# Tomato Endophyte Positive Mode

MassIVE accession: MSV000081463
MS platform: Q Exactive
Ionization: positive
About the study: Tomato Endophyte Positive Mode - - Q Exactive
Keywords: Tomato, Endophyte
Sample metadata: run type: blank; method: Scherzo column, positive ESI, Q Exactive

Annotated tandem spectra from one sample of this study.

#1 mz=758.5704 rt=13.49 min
peak(184.0735, 100.0) [C5H15NO4P+] peak(124.9999, 12.9) [C2H6O4P+] peak(86.0965, 20.1) [C5H12N+]
ID: [M+H]+ of PC 34:2, C42H80NO8P (rule-based lipid annotation).

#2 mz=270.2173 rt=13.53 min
peak(270.2173, 76.5) [C14H28N3O2+ (precursor)] peak(225.1600, 100.0) [C12H21N2O2+] peak(207.1493, 17.0) [C12H19N2O+] peak(168.1019, 27.3) [C9H14NO2+] peak(167.1179, 5.6) [C9H15N2O+] peak(140.1071, 10.0) [C8H14NO+] peak(126.0912, 9.3) [C7H12NO+] peak(98.0599, 9.7) [C5H8NO+]
ID: Likely formula C14H27N3O2 ([M+H]+, ion C14H28N3O2+). Estimated probability 0.90.

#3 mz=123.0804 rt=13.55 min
peak(123.0805, 100.0) [C8H11O+ (precursor)] peak(108.9583, 1.0) peak(108.0572, 1.0) [C7H8O+•] peak(105.0700, 1.1) [C8H9+] peak(95.0855, 4.0) [C7H11+] peak(95.0488, 1.6) [C6H7O+] peak(90.9476, 3.7) peak(88.0230, 1.9) peak(83.0605, 1.1) peak(82.0652, 1.6) peak(81.0701, 5.0) [C6H9+] peak(79.0543, 1.7) [C6H7+] peak(79.0181, 2.3) [C5H3O+] peak(72.9374, 3.7)
ID: Likely formula C8H10O ([M+H]+, ion C8H11O+). Estimated probability 0.92.

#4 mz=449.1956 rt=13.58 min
peak(449.1914, 10.8) [C27H29O6+ (precursor)] peak(393.1335, 57.9) [C23H21O6+] peak(381.1335, 62.9) [C22H21O6+] peak(337.0708, 20.8) [C19H13O6+] peak(325.0706, 100.0) [C18H13O6+] peak(269.0809, 5.0) [C16H13O4+] peak(251.0712, 5.3) [C16H11O3+] peak(207.0287, 6.0) [C10H7O5+] peak(189.0183, 9.6) peak(177.0179, 7.2) [C9H5O4+] peak(175.1119, 4.4) [C12H15O+] peak(173.0964, 4.2) [C12H13O+] peak(163.0391, 16.8) [C9H7O3+] peak(149.0237, 11.8) [C8H5O3+] peak(147.0441, 77.4) [C9H7O2+] peak(135.0442, 4.4) [C8H7O2+] peak(121.0648, 10.0) [C8H9O+] peak(119.0493, 4.5) [C8H7O+]
ID: Likely formula C27H28O6 ([M+H]+, ion C27H29O6+). Estimated probability 0.97.
Candidates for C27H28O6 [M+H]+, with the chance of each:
- 26% Aspulvinone O, CC(C)=CCc1cc(C=C2OC(=O)C(c3cc(CC=C(C)C)c(O)cc3O)=C2O)ccc1O
- 3% CC(C)=CCc1cc(C=C2OC(=O)C(c3cc4c(cc3O)OC(C)(C)CC4)=C2O)ccc1O
- 3% CC(C)=CCc1cc(C2=C(O)C(=Cc3cc(CC=C(C)C)c(O)cc3O)OC2=O)ccc1O (in silico)
- 68% other

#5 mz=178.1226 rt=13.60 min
peak(178.1227, 100.0) [C11H16NO+ (precursor)] peak(119.0492, 75.0) [C8H7O+] peak(91.0542, 40.3) [C7H7+]
ID: Composition C11H16NO+; not identified further. Estimated probability 1.00.
Candidates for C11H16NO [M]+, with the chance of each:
- 51% trimethyl(phenacyl)azanium, C[N+](C)(C)CC(=O)c1ccccc1
- 49% other

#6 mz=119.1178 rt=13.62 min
peak(119.1180, 18.3) [C5H15N2O+ (precursor)] peak(102.0914, 100.0) [C5H12NO+] peak(91.0543, 4.2) peak(84.0809, 11.3) [C5H10N+] peak(72.0811, 11.1) [C4H10N+]
ID: Likely formula C5H14N2O ([M+H]+, ion C5H15N2O+). Estimated probability 0.80.

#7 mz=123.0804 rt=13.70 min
peak(123.0806, 100.0) [C8H11O+ (precursor)] peak(108.9584, 1.2) peak(105.0699, 1.1) [C8H9+] peak(95.0856, 3.4) [C7H11+] peak(95.0489, 1.8) [C6H7O+] peak(90.9478, 2.6) peak(88.0233, 0.8) peak(83.0606, 1.0) peak(82.0652, 1.6) peak(81.0700, 4.0) [C6H9+] peak(80.0497, 0.9) peak(79.0545, 0.5) [C6H7+] peak(79.0181, 1.8) [C5H3O+] peak(72.9374, 2.9)
ID: Likely formula C8H10O ([M+H]+, ion C8H11O+). Estimated probability 0.90.

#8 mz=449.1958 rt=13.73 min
peak(447.3490, 6.5) peak(393.1334, 55.6) [C23H21O6+] peak(381.1335, 63.2) [C22H21O6+] peak(337.0702, 21.7) [C19H13O6+] peak(325.0705, 100.0) [C18H13O6+] peak(269.0803, 4.6) [C16H13O4+] peak(251.0698, 5.2) [C16H11O3+] peak(207.0285, 8.0) [C10H7O5+] peak(189.0185, 9.2) peak(177.0180, 9.6) [C9H5O4+] peak(175.1117, 4.0) [C12H15O+] peak(175.0394, 4.3) [C10H7O3+] peak(163.0392, 16.8) [C9H7O3+] peak(149.0235, 15.5) [C8H5O3+] peak(147.0441, 72.3) [C9H7O2+] peak(121.0647, 8.8) [C8H9O+]
ID: Likely formula C27H28O6 ([M+H]+, ion C27H29O6+). Estimated probability 0.97.
Candidates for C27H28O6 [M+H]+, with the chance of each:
- 26% Aspulvinone O, CC(C)=CCc1cc(C=C2OC(=O)C(c3cc(CC=C(C)C)c(O)cc3O)=C2O)ccc1O
- 3% CC(C)=CCc1cc(C=C2OC(=O)C(c3cc4c(cc3O)OC(C)(C)CC4)=C2O)ccc1O
- 3% CC(C)=CCc1cc(C2=C(O)C(=Cc3cc(CC=C(C)C)c(O)cc3O)OC2=O)ccc1O (in silico)
- 68% other

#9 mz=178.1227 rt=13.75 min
peak(178.1227, 100.0) [C11H16NO+ (precursor)] peak(146.9613, 3.5) peak(128.9508, 3.5) peak(119.0492, 71.6) [C8H7O+] peak(91.0543, 36.4) [C7H7+]
ID: Composition C11H16NO+; not identified further. Estimated probability 1.00.

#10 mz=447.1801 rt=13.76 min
peak(447.1800, 76.0) [C27H27O6+ (precursor)] peak(391.1185, 36.5) [C23H19O6+] peak(379.1188, 17.9) [C22H19O6+] peak(363.1954, 30.0) [C24H27O3+] peak(323.0546, 19.9) [C18H11O6+] peak(311.0533, 7.7) peak(307.1329, 7.4) [C20H19O3+] peak(279.1358, 7.1) peak(251.0696, 13.4) [C16H11O3+] peak(245.0806, 34.9) [C14H13O4+] peak(243.0655, 13.8) [C14H11O4+] peak(217.0864, 100.0) [C13H13O3+] peak(215.0709, 6.0) [C13H11O3+] peak(207.0293, 7.4) [C10H7O5+] peak(199.0756, 44.1) [C13H11O2+] peak(189.0907, 30.1) [C12H13O2+] peak(189.0180, 7.2) peak(175.1119, 18.8) [C12H15O+] peak(175.0754, 25.3) [C11H11O2+] peak(175.0392, 33.7) [C10H7O3+] peak(171.0803, 23.6) [C12H11O+] peak(147.0804, 28.9) [C10H11O+] peak(147.0443, 20.2) [C9H7O2+] peak(143.0858, 19.1) [C11H11+] peak(133.0648, 12.0) [C9H9O+] peak(129.0698, 15.4) [C10H9+] peak(119.0857, 6.8) [C9H11+] peak(119.0493, 12.5) [C8H7O+]
ID: Likely formula C27H26O6 ([M+H]+, ion C27H27O6+). Likely class: Benzopyrans. Estimated probability 0.92.
Candidates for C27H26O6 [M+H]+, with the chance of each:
- 26% Aspulvinone B1, CC(C)=CCc1cc(C=C2OC(=O)C(c3cc4c(cc3O)OC(C)(C)C=C4)=C2O)ccc1O
- 6% CC1(C)C=Cc2cc(C3=C(O)C(=Cc4ccc5c(c4)CCC(C)(C)O5)OC3=O)c(O)cc2O1 (in silico)
- 68% other

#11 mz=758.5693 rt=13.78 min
peak(184.0735, 100.0) [C5H15NO4P+] peak(124.9998, 11.2) [C2H6O4P+] peak(86.0965, 20.9) [C5H12N+]
ID: PC 34:2, C42H80NO8P, [M+H]+; phosphatidylcholine by its class-specific fragments. Sum composition; the individual chains are not resolved.

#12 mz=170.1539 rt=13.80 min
peak(170.1540, 44.0) [C10H20NO+ (precursor)] peak(128.1434, 100.0) [C8H18N+] peak(111.1169, 12.6) [C8H15+]
ID: Composition C10H20NO+; not identified further. Estimated probability 1.00.

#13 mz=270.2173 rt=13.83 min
peak(270.2174, 79.2) [C14H28N3O2+ (precursor)] peak(225.1601, 100.0) [C12H21N2O2+] peak(207.1496, 16.1) [C12H19N2O+] peak(168.1020, 28.0) [C9H14NO2+] peak(167.1183, 5.8) [C9H15N2O+] peak(140.1070, 10.5) [C8H14NO+] peak(126.0914, 8.8) [C7H12NO+] peak(98.0600, 10.7) [C5H8NO+]
ID: Likely formula C14H27N3O2 ([M+H]+, ion C14H28N3O2+). Estimated probability 0.90.

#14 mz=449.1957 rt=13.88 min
peak(449.1914, 10.8) [C27H29O6+ (precursor)] peak(447.3475, 4.6) peak(393.1335, 55.7) [C23H21O6+] peak(381.1336, 69.9) [C22H21O6+] peak(337.0698, 17.7) [C19H13O6+] peak(325.0705, 100.0) [C18H13O6+] peak(269.0804, 5.1) [C16H13O4+] peak(251.0706, 5.1) [C16H11O3+] peak(207.0289, 7.1) [C10H7O5+] peak(189.0184, 9.1) peak(177.0182, 8.2) [C9H5O4+] peak(175.1120, 4.3) [C12H15O+] peak(175.0388, 4.1) [C10H7O3+] peak(163.0391, 13.9) [C9H7O3+] peak(149.0233, 17.2) [C8H5O3+] peak(147.0441, 67.2) [C9H7O2+] peak(135.0441, 4.7) [C8H7O2+] peak(121.0649, 9.0) [C8H9O+]
ID: Likely formula C27H28O6 ([M+H]+, ion C27H29O6+). Estimated probability 0.97.
Candidates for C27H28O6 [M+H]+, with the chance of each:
- 26% Aspulvinone O, CC(C)=CCc1cc(C=C2OC(=O)C(c3cc(CC=C(C)C)c(O)cc3O)=C2O)ccc1O
- 3% CC(C)=CCc1cc(C=C2OC(=O)C(c3cc4c(cc3O)OC(C)(C)CC4)=C2O)ccc1O
- 3% CC(C)=CCc1cc(C2=C(O)C(=Cc3cc(CC=C(C)C)c(O)cc3O)OC2=O)ccc1O (in silico)
- 68% other

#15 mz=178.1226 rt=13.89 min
peak(178.1226, 100.0) [C11H16NO+ (precursor)] peak(150.0553, 3.8) peak(146.9613, 5.3) peak(128.9509, 5.5) peak(119.0492, 73.8) [C8H7O+] peak(113.9637, 4.4) peak(91.0543, 36.3) [C7H7+] peak(90.9478, 3.8) peak(72.9374, 3.3)
ID: Composition C11H16NO+; not identified further. Estimated probability 1.00.

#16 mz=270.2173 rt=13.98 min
peak(270.2173, 78.6) [C14H28N3O2+ (precursor)] peak(225.1599, 100.0) [C12H21N2O2+] peak(207.1493, 16.4) [C12H19N2O+] peak(168.1020, 30.3) [C9H14NO2+] peak(167.1181, 5.6) [C9H15N2O+] peak(140.1070, 10.2) [C8H14NO+] peak(126.0913, 8.7) [C7H12NO+] peak(98.0600, 10.2) [C5H8NO+]
ID: Likely formula C14H27N3O2 ([M+H]+, ion C14H28N3O2+). Estimated probability 0.90.

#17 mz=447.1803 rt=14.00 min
peak(447.1794, 70.8) [C27H27O6+ (precursor)] peak(391.1163, 31.4) peak(379.1169, 16.2) [C22H19O6+] peak(363.1956, 34.1) [C24H27O3+] peak(363.1228, 5.8) [C22H19O5+] peak(335.2003, 17.3) peak(323.0553, 23.8) [C18H11O6+] peak(311.0553, 6.3) [C17H11O6+] peak(251.0715, 7.5) peak(245.0809, 31.9) [C14H13O4+] peak(223.0754, 5.4) [C15H11O2+] peak(217.0864, 100.0) [C13H13O3+] peak(199.0757, 31.3) [C13H11O2+] peak(189.0917, 21.0) [C12H13O2+] peak(189.0188, 7.3) peak(175.1117, 24.8) [C12H15O+] peak(175.0755, 26.6) [C11H11O2+] peak(175.0392, 22.3) [C10H7O3+] peak(174.0672, 5.9) peak(171.0807, 9.5) [C12H11O+] peak(161.0964, 6.6) [C11H13O+] peak(149.0234, 32.1) [C8H5O3+] peak(147.0806, 26.6) [C10H11O+] peak(147.0445, 20.8) [C9H7O2+] peak(143.0859, 9.5) [C11H11+] peak(133.0650, 7.0) [C9H9O+] peak(129.0701, 22.3) [C10H9+] peak(119.0493, 6.4) [C8H7O+]
ID: Likely formula C27H26O6 ([M+H]+, ion C27H27O6+). Estimated probability 0.91.
Candidates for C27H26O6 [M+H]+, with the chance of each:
- 26% Aspulvinone B1, CC(C)=CCc1cc(C=C2OC(=O)C(c3cc4c(cc3O)OC(C)(C)C=C4)=C2O)ccc1O
- 6% CC1(C)C=Cc2cc(C3=C(O)C(=Cc4ccc5c(c4)CCC(C)(C)O5)OC3=O)c(O)cc2O1 (in silico)
- 68% other

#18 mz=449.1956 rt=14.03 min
peak(449.1942, 7.7) [C27H29O6+ (precursor)] peak(447.3472, 5.2) peak(393.1334, 53.1) [C23H21O6+] peak(381.1337, 53.0) [C22H21O6+] peak(337.0703, 21.2) [C19H13O6+] peak(325.0705, 100.0) [C18H13O6+] peak(207.0290, 6.8) [C10H7O5+] peak(189.0179, 7.5) peak(177.0185, 9.5) [C9H5O4+] peak(163.0394, 19.2) [C9H7O3+] peak(149.0237, 14.8) [C8H5O3+] peak(147.0441, 69.5) [C9H7O2+] peak(121.0648, 10.0) [C8H9O+]
ID: Likely formula C27H28O6 ([M+H]+, ion C27H29O6+). Estimated probability 0.97.
Candidates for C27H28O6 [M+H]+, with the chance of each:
- 26% Aspulvinone O, CC(C)=CCc1cc(C=C2OC(=O)C(c3cc(CC=C(C)C)c(O)cc3O)=C2O)ccc1O
- 3% CC(C)=CCc1cc(C=C2OC(=O)C(c3cc4c(cc3O)OC(C)(C)CC4)=C2O)ccc1O
- 3% CC(C)=CCc1cc(C2=C(O)C(=Cc3cc(CC=C(C)C)c(O)cc3O)OC2=O)ccc1O (in silico)
- 68% other

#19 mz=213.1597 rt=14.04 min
peak(213.1600, 47.0) [C11H21N2O2+ (precursor)] peak(168.1020, 100.0) [C9H14NO2+] peak(158.0815, 4.0) peak(149.9404, 7.7) peak(140.0707, 10.2) [C7H10NO2+] peak(112.0757, 14.0) [C6H10NO+] peak(88.0758, 6.3) [C4H10NO+]
ID: Likely formula C11H20N2O2 ([M+H]+, ion C11H21N2O2+). Estimated probability 0.97.

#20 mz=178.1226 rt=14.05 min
peak(178.1226, 100.0) [C11H16NO+ (precursor)] peak(150.0551, 5.6) peak(146.9613, 9.8) peak(131.9745, 5.1) peak(128.9507, 12.1) peak(119.0492, 67.4) [C8H7O+] peak(113.9639, 9.2) peak(108.9581, 3.0) peak(91.0543, 39.9) [C7H7+] peak(90.9481, 5.7) peak(88.0216, 6.8) peak(72.9375, 6.7)
ID: Composition C11H16NO+; not identified further. Estimated probability 1.00.

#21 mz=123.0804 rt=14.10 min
peak(123.0805, 100.0) [C8H11O+ (precursor)] peak(108.9584, 0.5) peak(105.0699, 1.1) [C8H9+] peak(95.0856, 3.2) [C7H11+] peak(95.0491, 0.6) [C6H7O+] peak(90.9477, 1.5) peak(82.0653, 2.0) peak(81.0700, 3.7) [C6H9+] peak(80.0495, 0.5) peak(79.0546, 1.0) [C6H7+] peak(72.9374, 2.2)
ID: Composition C8H11O+; not identified further. Estimated probability 0.98.
Candidates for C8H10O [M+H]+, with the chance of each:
- 11% 3-(cyclopenten-1-yl)prop-2-enal, O=CC=CC1=CCCC1
- 8% 1-(3-methylcyclopenta-2,4-dien-1-yl)ethanone, CC(=O)C1C=CC(C)=C1
- 4% 4,4-dimethyl-5-methylidenecyclopent-2-en-1-one, C=C1C(=O)C=CC1(C)C
- 77% other

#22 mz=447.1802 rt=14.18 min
peak(447.1788, 52.1) [C27H27O6+ (precursor)] peak(391.1173, 42.1) [C23H19O6+] peak(379.1185, 12.7) [C22H19O6+] peak(363.1955, 33.4) [C24H27O3+] peak(323.1298, 7.0) peak(323.0541, 10.9) [C18H11O6+] peak(311.0555, 8.3) [C17H11O6+] peak(307.1299, 7.5) peak(295.0575, 5.8) peak(294.1236, 6.8) peak(257.0814, 8.0) [C15H13O4+] peak(245.0817, 45.2) [C14H13O4+] peak(243.0661, 6.4) [C14H11O4+] peak(229.0874, 5.7) peak(217.0865, 100.0) [C13H13O3+] peak(205.0555, 5.7) peak(199.0751, 35.6) [C13H11O2+] peak(189.0915, 25.3) [C12H13O2+] peak(175.1119, 21.9) [C12H15O+] peak(175.0755, 10.9) [C11H11O2+] peak(175.0396, 24.6) [C10H7O3+] peak(171.0807, 19.1) [C12H11O+] peak(149.0240, 12.5) [C8H5O3+] peak(147.0802, 19.6) [C10H11O+] peak(147.0441, 20.9) [C9H7O2+] peak(143.0856, 7.4) [C11H11+] peak(135.0446, 6.1) [C8H7O2+] peak(129.0698, 10.6) [C10H9+]
ID: Likely formula C27H26O6 ([M+H]+, ion C27H27O6+). Estimated probability 0.90.
Candidates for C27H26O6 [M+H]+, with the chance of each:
- 26% Aspulvinone B1, CC(C)=CCc1cc(C=C2OC(=O)C(c3cc4c(cc3O)OC(C)(C)C=C4)=C2O)ccc1O
- 6% CC1(C)C=Cc2cc(C3=C(O)C(=Cc4ccc5c(c4)CCC(C)(C)O5)OC3=O)c(O)cc2O1 (in silico)
- 68% other
